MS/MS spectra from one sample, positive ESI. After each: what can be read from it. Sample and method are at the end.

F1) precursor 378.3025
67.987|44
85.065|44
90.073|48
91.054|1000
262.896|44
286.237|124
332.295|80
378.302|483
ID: Composition C23H40NO3+; not identified further. Confidence 1.00. tR 6.9 min.
Fragment ions: 85.065 C5H9O+; 91.054 C7H7+; 286.237 C16H32NO3+ (loss of C7H8); 332.295 C22H38NO+ (loss of CH2O2); 378.302 precursor

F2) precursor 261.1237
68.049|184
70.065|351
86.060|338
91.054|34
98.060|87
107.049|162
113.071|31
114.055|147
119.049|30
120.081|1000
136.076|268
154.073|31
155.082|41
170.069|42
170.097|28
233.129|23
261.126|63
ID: Composition C14H17N2O3+; not identified further. Confidence 1.00. tR 6.9 min.
Fragment ions: 68.049 C4H6N+ (loss of C10H11NO3); 70.065 C4H8N+ (loss of C10H9NO3); 86.060 C4H8NO+ (loss of C10H9NO2); 98.060 C5H8NO+ (loss of C9H9NO2); 107.049 C7H7O+ (loss of C7H10N2O2); 114.055 C5H8NO2+ (loss of C9H9NO); 120.081 C8H10N+ (loss of C6H7NO3); 136.076 C8H10NO+ (loss of C6H7NO2); 155.082 C7H11N2O2+ (loss of C7H6O); 261.126 precursor

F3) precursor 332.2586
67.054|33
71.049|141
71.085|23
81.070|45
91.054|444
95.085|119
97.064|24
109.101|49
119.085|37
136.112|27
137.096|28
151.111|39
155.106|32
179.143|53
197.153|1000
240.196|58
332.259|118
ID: Composition C21H34NO2+; not identified further. Likely class: Benzene and substituted derivatives. Confidence 0.98. tR 6.9 min.
Fragment ions: 71.049 C4H7O+; 81.070 C6H9+; 91.054 C7H7+; 95.085 C7H11+; 109.101 C8H13+; 179.143 C12H19O+ (loss of C9H15NO); 197.153 C12H21O2+ (loss of C9H13N); 240.196 C14H26NO2+ (loss of C7H8); 332.259 precursor

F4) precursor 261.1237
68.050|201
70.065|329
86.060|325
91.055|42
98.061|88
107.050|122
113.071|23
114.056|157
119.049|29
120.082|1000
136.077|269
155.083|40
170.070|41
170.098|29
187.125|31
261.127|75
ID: Ion C14H17N2O3+, likely [M+H]+ of C14H16N2O3; structure open. Likely class: Carboxylic acids and derivatives. Confidence 0.94. tR 6.9 min.
Possible structures for C14H16N2O3 [M+H]+ (probability): cyclo(Phe-4-Hyp), O=C1C(Cc2ccccc2)N=C(O)C2CC(O)CN12 (30%); cyclo(tyrosyl-prolyl), O=C1NC(Cc2ccc(O)cc2)C(=O)N2CCCC12 (27%); cyclo(-L-Phe-D-6-Hyp), O=C1C(Cc2ccccc2)N=C(O)C2(O)CCCN12 (9%); O=C1NC(Cc2ccccc2)C(=O)N2CCC(O)C12 (3%); none of these (31%)
Fragment ions: 68.050 C4H6N+ (loss of C10H11NO3); 70.065 C4H8N+ (loss of C10H9NO3); 86.060 C4H8NO+ (loss of C10H9NO2); 91.055 C7H7+ (loss of C7H10N2O3); 98.061 C5H8NO+ (loss of C9H9NO2); 107.050 C7H7O+ (loss of C7H10N2O2); 114.056 C5H8NO2+ (loss of C9H9NO); 120.082 C8H10N+ (loss of C6H7NO3)

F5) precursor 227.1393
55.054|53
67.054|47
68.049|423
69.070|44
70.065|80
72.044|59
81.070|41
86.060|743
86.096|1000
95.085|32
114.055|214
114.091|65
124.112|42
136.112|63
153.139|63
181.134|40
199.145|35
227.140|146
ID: C11H18N2O3, [M+H]+: cyclo(L-Leu-L-4-Hyp) or an isomer (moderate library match). CC(C)CC1NC(=O)C2CC(O)CN2C1=O. (Organic acids and derivatives > Carboxylic acids and derivatives). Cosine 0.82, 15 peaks. tR 7.0 min.
Fragment ions: 67.054 C5H7+ (loss of C6H12N2O3); 68.049 C4H6N+ (loss of C7H13NO3); 69.070 C5H9+ (loss of C6H10N2O3); 70.065 C4H8N+ (loss of C7H11NO3); 72.044 C3H6NO+ (loss of C8H13NO2); 81.070 C6H9+ (loss of C5H10N2O3); 86.060 C4H8NO+ (loss of C7H11NO2); 86.096 C5H12N+ (loss of C6H7NO3); 114.055 C5H8NO2+ (loss of C6H11NO); 114.091 C6H12NO+ (loss of C5H7NO2); 124.112 C8H14N+ (loss of C3H5NO3); 136.112 C9H14N+ (loss of C2H5NO3); 153.139 C9H17N2+ (loss of C2H2O3); 181.134 C10H17N2O+ (loss of CH2O2); 227.140 precursor

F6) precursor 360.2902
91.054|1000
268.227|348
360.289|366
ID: Composition C23H38NO2+; not identified further. Likely class: Benzene and substituted derivatives. Confidence 1.00. tR 7.0 min.
Fragment ions: 91.054 C7H7+; 268.227 C16H30NO2+ (loss of C7H8); 360.289 precursor

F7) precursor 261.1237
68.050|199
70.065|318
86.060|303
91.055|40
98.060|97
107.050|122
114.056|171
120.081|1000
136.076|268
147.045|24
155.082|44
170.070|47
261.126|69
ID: Ion C14H17N2O3+, likely [M+H]+ of C14H16N2O3; structure open. Likely class: Carboxylic acids and derivatives. Confidence 0.94. tR 7.0 min.
Possible structures for C14H16N2O3 [M+H]+ (probability): cyclo(Phe-4-Hyp), O=C1C(Cc2ccccc2)N=C(O)C2CC(O)CN12 (30%); cyclo(tyrosyl-prolyl), O=C1NC(Cc2ccc(O)cc2)C(=O)N2CCCC12 (27%); cyclo(-L-Phe-D-6-Hyp), O=C1C(Cc2ccccc2)N=C(O)C2(O)CCCN12 (9%); O=C1NC(Cc2ccccc2)C(=O)N2CCC(O)C12 (3%); none of these (31%)
Fragment ions: 68.050 C4H6N+ (loss of C10H11NO3); 70.065 C4H8N+ (loss of C10H9NO3); 86.060 C4H8NO+ (loss of C10H9NO2); 91.055 C7H7+ (loss of C7H10N2O3); 98.060 C5H8NO+ (loss of C9H9NO2); 107.050 C7H7O+ (loss of C7H10N2O2); 114.056 C5H8NO2+ (loss of C9H9NO); 120.081 C8H10N+ (loss of C6H7NO3); 136.076 C8H10NO+ (loss of C6H7NO2); 261.126 precursor

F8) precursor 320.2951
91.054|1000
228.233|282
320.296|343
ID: Composition C21H38NO+; not identified further. Likely class: Benzene and substituted derivatives. Confidence 1.00. tR 7.0 min.
Possible structures for C21H38NO [M]+ (probability): benzyl-(2-hydroxydodecyl)-dimethylazanium, CCCCCCCCCCC(O)C[N+](C)(C)Cc1ccccc1 (18%); benzyl-(12-hydroxydodecyl)-dimethylazanium, C[N+](C)(CCCCCCCCCCCCO)Cc1ccccc1 (12%); benzyl-(11-hydroxydodecyl)-dimethylazanium, CC(O)CCCCCCCCCC[N+](C)(C)Cc1ccccc1 (5%); none of these (65%)
Fragment ions: 91.054 C7H7+; 228.233 C14H30NO+ (loss of C7H8); 320.296 precursor

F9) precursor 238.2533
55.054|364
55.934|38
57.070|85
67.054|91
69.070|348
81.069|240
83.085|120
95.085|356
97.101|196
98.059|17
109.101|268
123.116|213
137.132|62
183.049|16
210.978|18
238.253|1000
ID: Composition C16H32N+; not identified further. Confidence 1.00. tR 7.0 min.
Fragment ions: 55.054 C4H7+ (loss of C12H25N); 57.070 C4H9+ (loss of C12H23N); 67.054 C5H7+ (loss of C11H25N); 69.070 C5H9+ (loss of C11H23N); 81.069 C6H9+ (loss of C10H23N); 83.085 C6H11+ (loss of C10H21N); 95.085 C7H11+ (loss of C9H21N); 97.101 C7H13+ (loss of C9H19N); 109.101 C8H13+ (loss of C8H19N); 123.116 C9H15+ (loss of C7H17N); 137.132 C10H17+ (loss of C6H15N); 238.253 precursor

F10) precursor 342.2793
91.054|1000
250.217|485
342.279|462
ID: Composition C23H36NO+; not identified further. Confidence 0.99. tR 7.0 min.
Fragment ions: 91.054 C7H7+; 250.217 C16H28NO+ (loss of C7H8); 342.279 precursor

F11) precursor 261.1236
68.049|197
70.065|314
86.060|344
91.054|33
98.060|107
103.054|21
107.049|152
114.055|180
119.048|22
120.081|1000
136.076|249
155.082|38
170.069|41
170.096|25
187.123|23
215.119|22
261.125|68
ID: Ion C14H17N2O3+, likely [M+H]+ of C14H16N2O3; structure open. Likely class: Carboxylic acids and derivatives. Confidence 0.94. tR 7.1 min.
Possible structures for C14H16N2O3 [M+H]+ (probability): cyclo(Phe-4-Hyp), O=C1C(Cc2ccccc2)N=C(O)C2CC(O)CN12 (30%); cyclo(tyrosyl-prolyl), O=C1NC(Cc2ccc(O)cc2)C(=O)N2CCCC12 (27%); cyclo(-L-Phe-D-6-Hyp), O=C1C(Cc2ccccc2)N=C(O)C2(O)CCCN12 (9%); O=C1NC(Cc2ccccc2)C(=O)N2CCC(O)C12 (3%); none of these (31%)
Fragment ions: 68.049 C4H6N+ (loss of C10H11NO3); 70.065 C4H8N+ (loss of C10H9NO3); 86.060 C4H8NO+ (loss of C10H9NO2); 98.060 C5H8NO+ (loss of C9H9NO2); 107.049 C7H7O+ (loss of C7H10N2O2); 114.055 C5H8NO2+ (loss of C9H9NO); 120.081 C8H10N+ (loss of C6H7NO3); 136.076 C8H10NO+ (loss of C6H7NO2); 261.125 precursor

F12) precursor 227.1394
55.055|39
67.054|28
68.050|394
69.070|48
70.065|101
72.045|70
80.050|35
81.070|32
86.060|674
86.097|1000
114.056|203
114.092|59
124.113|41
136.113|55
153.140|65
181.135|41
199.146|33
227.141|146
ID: [M+H]+ of C11H18N2O3. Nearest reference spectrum cyclo(L-Leu-L-4-Hyp), CC(C)CC1NC(=O)C2CC(O)CN2C1=O; the fit is partial, so an isomer is as likely. (Carboxylic acids and derivatives). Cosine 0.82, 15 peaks. tR 7.1 min.
Fragment ions: 67.054 C5H7+ (loss of C6H12N2O3); 68.050 C4H6N+ (loss of C7H13NO3); 69.070 C5H9+ (loss of C6H10N2O3); 70.065 C4H8N+ (loss of C7H11NO3); 72.045 C3H6NO+ (loss of C8H13NO2); 80.050 C5H6N+ (loss of C6H13NO3); 81.070 C6H9+ (loss of C5H10N2O3); 86.060 C4H8NO+ (loss of C7H11NO2); 86.097 C5H12N+ (loss of C6H7NO3); 114.056 C5H8NO2+ (loss of C6H11NO); 114.092 C6H12NO+ (loss of C5H7NO2); 124.113 C8H14N+ (loss of C3H5NO3); 227.141 precursor

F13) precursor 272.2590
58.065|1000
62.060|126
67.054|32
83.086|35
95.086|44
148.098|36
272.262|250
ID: Composition C16H34NO2+; not identified further. Confidence 1.00. tR 7.1 min.
Fragment ions: 58.065 C3H8N+; 62.060 C2H8NO+; 95.086 C7H11+ (loss of C9H23NO2)

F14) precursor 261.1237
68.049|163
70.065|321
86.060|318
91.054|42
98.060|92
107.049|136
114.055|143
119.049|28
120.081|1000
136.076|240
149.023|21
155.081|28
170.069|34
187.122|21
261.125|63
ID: Ion C14H17N2O3+, likely [M+H]+ of C14H16N2O3; structure open. Likely class: Carboxylic acids and derivatives. Confidence 0.94. tR 7.1 min.
Possible structures for C14H16N2O3 [M+H]+ (probability): cyclo(Phe-4-Hyp), O=C1C(Cc2ccccc2)N=C(O)C2CC(O)CN12 (30%); cyclo(tyrosyl-prolyl), O=C1NC(Cc2ccc(O)cc2)C(=O)N2CCCC12 (27%); cyclo(-L-Phe-D-6-Hyp), O=C1C(Cc2ccccc2)N=C(O)C2(O)CCCN12 (9%); O=C1NC(Cc2ccccc2)C(=O)N2CCC(O)C12 (3%); none of these (31%)
Fragment ions: 68.049 C4H6N+ (loss of C10H11NO3); 70.065 C4H8N+ (loss of C10H9NO3); 86.060 C4H8NO+ (loss of C10H9NO2); 91.054 C7H7+ (loss of C7H10N2O3); 98.060 C5H8NO+ (loss of C9H9NO2); 107.049 C7H7O+ (loss of C7H10N2O2); 114.055 C5H8NO2+ (loss of C9H9NO); 120.081 C8H10N+ (loss of C6H7NO3); 136.076 C8H10NO+ (loss of C6H7NO2); 261.125 precursor

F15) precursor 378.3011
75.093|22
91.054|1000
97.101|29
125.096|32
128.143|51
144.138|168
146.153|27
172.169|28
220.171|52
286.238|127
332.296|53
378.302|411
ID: Composition C23H40NO3+; not identified further. Confidence 0.98. tR 7.2 min.
Fragment ions: 91.054 C7H7+; 128.143 C8H18N+; 144.138 C8H18NO+; 286.238 C16H32NO3+ (loss of C7H8); 378.302 precursor

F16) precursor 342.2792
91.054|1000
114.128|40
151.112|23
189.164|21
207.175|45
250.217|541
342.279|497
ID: Composition C23H36NO+; not identified further. Confidence 1.00. tR 7.2 min.
Fragment ions: 91.054 C7H7+; 114.128 C7H16N+; 207.175 C14H23O+ (loss of C9H13N); 250.217 C16H28NO+ (loss of C7H8); 342.279 precursor

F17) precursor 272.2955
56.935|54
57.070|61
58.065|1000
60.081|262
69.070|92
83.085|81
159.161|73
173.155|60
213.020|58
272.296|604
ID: Ion C17H38NO+, likely [M]+ of C17H38NO; structure open. Confidence 0.95. tR 7.2 min.
Possible structures for C17H38NO [M]+ (probability): 2-hydroxytetradecyl(trimethyl)azanium, CCCCCCCCCCCCC(O)C[N+](C)(C)C (48%); 14-hydroxytetradecyl(trimethyl)azanium, C[N+](C)(C)CCCCCCCCCCCCCCO (5%); 3-hydroxytetradecyl(trimethyl)azanium, CCCCCCCCCCCC(O)CC[N+](C)(C)C (3%); none of these (44%)
Fragment ions: 57.070 C4H9+; 58.065 C3H8N+; 60.081 C3H10N+; 69.070 C5H9+; 83.085 C6H11+ (loss of C11H27NO); 272.296 precursor

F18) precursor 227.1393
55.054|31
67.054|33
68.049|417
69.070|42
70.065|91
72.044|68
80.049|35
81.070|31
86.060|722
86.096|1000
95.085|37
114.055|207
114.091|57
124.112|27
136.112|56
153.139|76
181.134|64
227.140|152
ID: Formula C11H18N2O3, ion [M+H]+. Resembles cyclo(L-Leu-L-4-Hyp) (CC(C)CC1NC(=O)C2CC(O)CN2C1=O) but not peak for peak; possibly an isomer. Class: Organic acids and derivatives > Carboxylic acids and derivatives. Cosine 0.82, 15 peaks. tR 7.2 min.
Fragment ions: 67.054 C5H7+ (loss of C6H12N2O3); 68.049 C4H6N+ (loss of C7H13NO3); 69.070 C5H9+ (loss of C6H10N2O3); 70.065 C4H8N+ (loss of C7H11NO3); 72.044 C3H6NO+ (loss of C8H13NO2); 80.049 C5H6N+ (loss of C6H13NO3); 81.070 C6H9+ (loss of C5H10N2O3); 86.060 C4H8NO+ (loss of C7H11NO2); 86.096 C5H12N+ (loss of C6H7NO3); 114.055 C5H8NO2+ (loss of C6H11NO); 114.091 C6H12NO+ (loss of C5H7NO2); 124.112 C8H14N+ (loss of C3H5NO3); 136.112 C9H14N+ (loss of C2H5NO3); 153.139 C9H17N2+ (loss of C2H2O3); 181.134 C10H17N2O+ (loss of CH2O2); 227.140 precursor

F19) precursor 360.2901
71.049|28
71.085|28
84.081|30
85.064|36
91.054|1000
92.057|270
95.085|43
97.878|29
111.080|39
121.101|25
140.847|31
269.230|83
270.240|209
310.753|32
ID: Composition C23H38NO2+; not identified further. Confidence 0.99. tR 7.2 min.
Fragment ions: 91.054 C7H7+; 95.085 C7H11+

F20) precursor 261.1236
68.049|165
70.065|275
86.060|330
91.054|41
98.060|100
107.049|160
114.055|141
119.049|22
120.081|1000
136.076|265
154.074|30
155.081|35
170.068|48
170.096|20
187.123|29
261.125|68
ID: Ion C14H17N2O3+, likely [M+H]+ of C14H16N2O3; structure open. Likely class: Carboxylic acids and derivatives. Confidence 0.94. tR 7.2 min.
Possible structures for C14H16N2O3 [M+H]+ (probability): cyclo(Phe-4-Hyp), O=C1C(Cc2ccccc2)N=C(O)C2CC(O)CN12 (30%); cyclo(tyrosyl-prolyl), O=C1NC(Cc2ccc(O)cc2)C(=O)N2CCCC12 (27%); cyclo(-L-Phe-D-6-Hyp), O=C1C(Cc2ccccc2)N=C(O)C2(O)CCCN12 (9%); O=C1NC(Cc2ccccc2)C(=O)N2CCC(O)C12 (3%); none of these (31%)
Fragment ions: 68.049 C4H6N+ (loss of C10H11NO3); 70.065 C4H8N+ (loss of C10H9NO3); 86.060 C4H8NO+ (loss of C10H9NO2); 91.054 C7H7+ (loss of C7H10N2O3); 98.060 C5H8NO+ (loss of C9H9NO2); 107.049 C7H7O+ (loss of C7H10N2O2); 114.055 C5H8NO2+ (loss of C9H9NO); 120.081 C8H10N+ (loss of C6H7NO3); 136.076 C8H10NO+ (loss of C6H7NO2); 261.125 precursor

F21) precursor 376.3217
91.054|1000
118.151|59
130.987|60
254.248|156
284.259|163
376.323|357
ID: Composition C24H42NO2+; not identified further. Confidence 1.00. tR 7.2 min.
Fragment ions: 91.054 C7H7+; 254.248 C16H32NO+ (loss of C8H10O); 376.323 precursor

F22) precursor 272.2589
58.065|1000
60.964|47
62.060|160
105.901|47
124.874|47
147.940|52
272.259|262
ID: Ion C16H34NO2+, likely [M+H]+ of C16H33NO2; structure open. Confidence 0.91. tR 7.2 min.
Possible structures for C16H33NO2 [M+H]+ (probability): 2-(Dodecyldimethylammonio)acetate, CCCCCCCCCCCC[N+](C)(C)CC(=O)[O-] (10%); undecyl 3-(dimethylamino)propanoate, CCCCCCCCCCCOC(=O)CCN(C)C (3%); none of these (87%)
Fragment ions: 58.065 C3H8N+; 62.060 C2H8NO+; 272.259 precursor

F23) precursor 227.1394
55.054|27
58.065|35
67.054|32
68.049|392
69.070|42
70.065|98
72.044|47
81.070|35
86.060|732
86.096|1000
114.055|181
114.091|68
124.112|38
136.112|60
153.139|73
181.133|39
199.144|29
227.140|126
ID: C11H18N2O3, [M+H]+: cyclo(L-Leu-L-4-Hyp) or an isomer (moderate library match). C1(O)CC2C(=O)NC(CC(C)C)C(=O)N2C1. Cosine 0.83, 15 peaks. tR 7.3 min.
Fragment ions: 58.065 C3H8N+ (loss of C8H11NO3); 67.054 C5H7+ (loss of C6H12N2O3); 68.049 C4H6N+ (loss of C7H13NO3); 69.070 C5H9+ (loss of C6H10N2O3); 70.065 C4H8N+ (loss of C7H11NO3); 72.044 C3H6NO+ (loss of C8H13NO2); 81.070 C6H9+ (loss of C5H10N2O3); 86.060 C4H8NO+ (loss of C7H11NO2); 86.096 C5H12N+ (loss of C6H7NO3); 114.055 C5H8NO2+ (loss of C6H11NO); 114.091 C6H12NO+ (loss of C5H7NO2); 124.112 C8H14N+ (loss of C3H5NO3); 136.112 C9H14N+ (loss of C2H5NO3); 153.139 C9H17N2+ (loss of C2H2O3); 181.133 C10H17N2O+ (loss of CH2O2); 199.144 C10H19N2O2+ (loss of CO); 227.140 precursor

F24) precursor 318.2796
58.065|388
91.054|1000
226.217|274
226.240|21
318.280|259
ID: Composition C21H36NO+; not identified further. Likely class: Benzene and substituted derivatives. Confidence 1.00. tR 7.3 min.
Fragment ions: 58.065 C3H8N+; 91.054 C7H7+; 226.217 C14H28NO+ (loss of C7H8); 318.280 precursor

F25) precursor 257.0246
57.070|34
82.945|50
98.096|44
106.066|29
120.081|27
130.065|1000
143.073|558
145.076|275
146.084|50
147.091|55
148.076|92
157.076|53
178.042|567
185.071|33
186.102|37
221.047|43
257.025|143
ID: Tentative composition C11H11Cl2N2O+. Confidence 0.84. tR 7.3 min.
Fragment ions: 82.945 CHCl2+ (loss of C10H10N2O); 130.065 C9H8N+ (loss of C2H3Cl2NO); 143.073 C10H9N+•; 145.076 C9H9N2+ (loss of C2H2Cl2O); 147.091 C9H11N2+ (loss of C2Cl2O); 148.076 C9H10NO+ (loss of C2HCl2N); 157.076 C10H9N2+ (loss of CH2Cl2O); 178.042 C10H9ClN+ (loss of CH2ClNO); 221.047 C11H10ClN2O+ (loss of HCl); 257.025 precursor

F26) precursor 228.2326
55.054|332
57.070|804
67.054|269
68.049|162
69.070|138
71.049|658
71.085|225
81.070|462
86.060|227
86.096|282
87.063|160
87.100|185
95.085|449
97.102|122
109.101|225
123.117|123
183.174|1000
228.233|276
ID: Ion C14H30NO+, likely [M+H]+ of C14H29NO; structure open. Confidence 0.92. tR 7.3 min.
Fragment ions: 55.054 C4H7+ (loss of C10H23NO); 57.070 C4H9+ (loss of C10H21NO); 67.054 C5H7+ (loss of C9H23NO); 68.049 C4H6N+ (loss of C10H24O); 69.070 C5H9+ (loss of C9H21NO); 71.049 C4H7O+ (loss of C10H23N); 71.085 C5H11+ (loss of C9H19NO); 81.070 C6H9+ (loss of C8H21NO); 86.060 C4H8NO+ (loss of C10H22); 86.096 C5H12N+ (loss of C9H18O); 95.085 C7H11+ (loss of C7H19NO); 97.102 C7H13+ (loss of C7H17NO); 109.101 C8H13+ (loss of C6H17NO); 123.117 C9H15+ (loss of C5H15NO); 183.174 C12H23O+ (loss of C2H7N); 228.233 precursor

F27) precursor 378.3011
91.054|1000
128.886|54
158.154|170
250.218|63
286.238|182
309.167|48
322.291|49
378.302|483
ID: Composition C23H40NO3+; not identified further. Confidence 1.00. tR 7.3 min.
Fragment ions: 91.054 C7H7+; 158.154 C9H20NO+; 286.238 C16H32NO3+ (loss of C7H8); 378.302 precursor

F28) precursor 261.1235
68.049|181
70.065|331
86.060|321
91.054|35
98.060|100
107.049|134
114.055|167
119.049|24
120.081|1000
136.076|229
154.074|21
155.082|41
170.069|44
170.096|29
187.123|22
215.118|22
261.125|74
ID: Ion C14H17N2O3+, likely [M+H]+ of C14H16N2O3; structure open. Likely class: Carboxylic acids and derivatives. Confidence 0.94. tR 7.3 min.
Possible structures for C14H16N2O3 [M+H]+ (probability): cyclo(Phe-4-Hyp), O=C1C(Cc2ccccc2)N=C(O)C2CC(O)CN12 (30%); cyclo(tyrosyl-prolyl), O=C1NC(Cc2ccc(O)cc2)C(=O)N2CCCC12 (27%); cyclo(-L-Phe-D-6-Hyp), O=C1C(Cc2ccccc2)N=C(O)C2(O)CCCN12 (9%); O=C1NC(Cc2ccccc2)C(=O)N2CCC(O)C12 (3%); none of these (31%)
Fragment ions: 68.049 C4H6N+ (loss of C10H11NO3); 70.065 C4H8N+ (loss of C10H9NO3); 86.060 C4H8NO+ (loss of C10H9NO2); 98.060 C5H8NO+ (loss of C9H9NO2); 107.049 C7H7O+ (loss of C7H10N2O2); 114.055 C5H8NO2+ (loss of C9H9NO); 120.081 C8H10N+ (loss of C6H7NO3); 136.076 C8H10NO+ (loss of C6H7NO2); 155.082 C7H11N2O2+ (loss of C7H6O); 261.125 precursor

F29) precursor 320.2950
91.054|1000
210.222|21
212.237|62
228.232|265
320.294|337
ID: Composition C21H38NO+; not identified further. Likely class: Benzene and substituted derivatives. Confidence 1.00. tR 7.3 min.
Possible structures for C21H38NO [M]+ (probability): benzyl-(2-hydroxydodecyl)-dimethylazanium, CCCCCCCCCCC(O)C[N+](C)(C)Cc1ccccc1 (18%); benzyl-(12-hydroxydodecyl)-dimethylazanium, C[N+](C)(CCCCCCCCCCCCO)Cc1ccccc1 (12%); benzyl-(11-hydroxydodecyl)-dimethylazanium, CC(O)CCCCCCCCCC[N+](C)(C)Cc1ccccc1 (5%); none of these (65%)
Fragment ions: 91.054 C7H7+; 212.237 C14H30N+ (loss of C7H8O); 228.232 C14H30NO+ (loss of C7H8); 320.294 precursor

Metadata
Species: Escherichia coli
Acquired on: Orbitrap ID-X
Preparation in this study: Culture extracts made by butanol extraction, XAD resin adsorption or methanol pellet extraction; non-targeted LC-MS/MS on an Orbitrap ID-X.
Extract: butanol
Method: Orbitrap ID-X LC-MS/MS
Title: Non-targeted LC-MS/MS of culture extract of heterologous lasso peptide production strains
